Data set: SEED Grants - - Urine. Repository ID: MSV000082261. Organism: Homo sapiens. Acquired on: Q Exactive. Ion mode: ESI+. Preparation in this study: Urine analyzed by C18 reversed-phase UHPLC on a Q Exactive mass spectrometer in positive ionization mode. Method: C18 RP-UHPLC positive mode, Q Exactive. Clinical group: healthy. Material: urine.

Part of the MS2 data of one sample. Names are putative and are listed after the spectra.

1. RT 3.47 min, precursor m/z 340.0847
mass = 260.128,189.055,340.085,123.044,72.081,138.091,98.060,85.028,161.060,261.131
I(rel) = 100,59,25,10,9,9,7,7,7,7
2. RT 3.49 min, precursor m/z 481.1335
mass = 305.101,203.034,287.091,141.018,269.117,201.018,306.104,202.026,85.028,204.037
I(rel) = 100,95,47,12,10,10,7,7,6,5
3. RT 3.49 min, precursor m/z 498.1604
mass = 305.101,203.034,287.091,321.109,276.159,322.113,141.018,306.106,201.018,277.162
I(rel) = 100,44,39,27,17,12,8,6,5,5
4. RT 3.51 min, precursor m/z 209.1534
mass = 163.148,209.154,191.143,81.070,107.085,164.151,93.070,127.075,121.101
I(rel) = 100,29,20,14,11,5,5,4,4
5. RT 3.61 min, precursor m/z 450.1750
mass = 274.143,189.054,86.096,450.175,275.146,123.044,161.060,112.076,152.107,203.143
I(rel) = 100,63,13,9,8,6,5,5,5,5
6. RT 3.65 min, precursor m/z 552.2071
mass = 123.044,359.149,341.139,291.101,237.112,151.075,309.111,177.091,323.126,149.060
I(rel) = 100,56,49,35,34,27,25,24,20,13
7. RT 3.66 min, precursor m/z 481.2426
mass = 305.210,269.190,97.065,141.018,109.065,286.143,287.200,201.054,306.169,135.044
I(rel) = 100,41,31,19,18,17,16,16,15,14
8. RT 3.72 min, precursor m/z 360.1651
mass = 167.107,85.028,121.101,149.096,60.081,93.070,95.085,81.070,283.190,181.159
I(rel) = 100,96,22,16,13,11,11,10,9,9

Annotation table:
1 (340.0847): Ion C15H18NO6S+, likely [M+H]+ of C15H17NO6S; structure open. Class: Organic sulfuric acids and derivatives.
Possible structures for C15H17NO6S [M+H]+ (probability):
- O=C(C=CC=Cc1ccc(OS(=O)(=O)O)c(O)c1)N1CCCC1 (in silico), p=0.05
- O=C(C=CC=Cc1ccc(O)c(OS(=O)(=O)O)c1)N1CCCC1 (in silico), p=0.05
- something else, p=0.90
Assigned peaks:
- m/z 72.081 C4H10N+
- m/z 85.028 C4H5O2+
- m/z 98.060 C5H8NO+
- m/z 123.044 C7H7O2+
- m/z 138.091 C8H12NO+
- m/z 161.060 C10H9O2+
- m/z 189.055 C11H9O3+
- m/z 260.128 C15H18NO3+ (SO3 lost)
- m/z 340.085 C15H18NO6S+ (precursor)
2 (481.1335): Ion C22H25O12+, likely [M+H]+ of C22H24O12; structure open. Class: Coumarins and derivatives.
Assigned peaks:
- m/z 85.028 C4H5O2+
- m/z 141.018 C6H5O4+
- m/z 203.034 C11H7O4+
- m/z 269.117 C17H17O3+
- m/z 287.091 C16H15O5+
- m/z 305.101 C16H17O6+
3 (498.1604): Ion C22H28NO12+, likely [M+NH4]+ of C22H24O12; structure open. Class: Coumarins and derivatives. (p = 0.99).
Possible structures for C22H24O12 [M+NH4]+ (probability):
- CC(C)(OC1OC(C(=O)O)C(O)C(O)C1O)C(O)COc1c2ccoc2cc2oc(=O)ccc12 (in silico), p=0.07
- CC(C)(O)C(COc1c2ccoc2cc2oc(=O)ccc12)OC1OC(C(=O)O)C(O)C(O)C1O (in silico), p=0.04
- something else, p=0.89
Assigned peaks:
- m/z 141.018 C6H5O4+
- m/z 203.034 C11H7O4+
- m/z 276.159 C16H22NO3+
- m/z 287.091 C16H15O5+
- m/z 305.101 C16H17O6+
4 (209.1534): The ion is C13H21O2+. (p = 1.00).
Assigned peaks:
- m/z 81.070 C6H9+
- m/z 93.070 C7H9+
- m/z 107.085 C8H11+
- m/z 121.101 C9H13+ (C4H8O2 lost)
- m/z 127.075 C7H11O2+ (C6H10 lost)
- m/z 163.148 C12H19+ (CH2O2 lost)
- m/z 191.143 C13H19O+ (H2O lost)
- m/z 209.154 C13H21O2+ (precursor)
5 (450.1750): Ion C22H28NO9+, likely [M+H]+ of C22H27NO9; structure open. Class: Organooxygen compounds.
Possible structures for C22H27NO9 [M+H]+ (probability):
- O=C(O)C1OC(Oc2cc(C=CC=CC(=O)N3CCCCC3)ccc2O)C(O)C(O)C1O, p=0.17
- O=C(O)C1OC(Oc2ccc(C=CC=CC(=O)N3CCCCC3)cc2O)C(O)C(O)C1O (in silico), p=0.06
- something else, p=0.77
Assigned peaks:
- m/z 86.096 C5H12N+
- m/z 112.076 C6H10NO+
- m/z 123.044 C7H7O2+
- m/z 152.107 C9H14NO+
- m/z 161.060 C10H9O2+
- m/z 189.054 C11H9O3+
- m/z 203.143 C14H19O+
- m/z 274.143 C16H20NO3+
- m/z 450.175 C22H28NO9+ (precursor)
6 (552.2071): Ion C26H34NO12+, likely [M+NH4]+ of C26H30O12; structure open. Class: Lignan glycosides.
Assigned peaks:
- m/z 123.044 C7H7O2+
- m/z 149.060 C9H9O2+
- m/z 151.075 C9H11O2+
- m/z 177.091 C11H13O2+
- m/z 237.112 C13H17O4+
- m/z 291.101 C19H15O3+
- m/z 309.111 C19H17O4+
- m/z 323.126 C20H19O4+
- m/z 341.139 C20H21O5+
- m/z 359.149 C20H23O6+
7 (481.2426): Ion C25H37O9+, likely [M+H]+ of C25H36O9; structure open. Class: Steroids and steroid derivatives. (p = 0.96).
Assigned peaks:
- m/z 97.065 C6H9O+
- m/z 109.065 C7H9O+
- m/z 135.044 C8H7O2+
- m/z 141.018 C6H5O4+
- m/z 201.054 C12H9O3+
- m/z 269.190 C19H25O+
- m/z 287.200 C19H27O2+
- m/z 305.210 C19H29O3+
8 (360.1651): Ion C16H26NO8+, likely [M+NH4]+ of C16H22O8; structure open. (p = 0.95).
Assigned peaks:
- m/z 81.070 C6H9+
- m/z 85.028 C4H5O2+
- m/z 93.070 C7H9+
- m/z 95.085 C7H11+
- m/z 121.101 C9H13+
- m/z 149.096 C10H13O+
- m/z 167.107 C10H15O2+
- m/z 181.159 C12H21O+
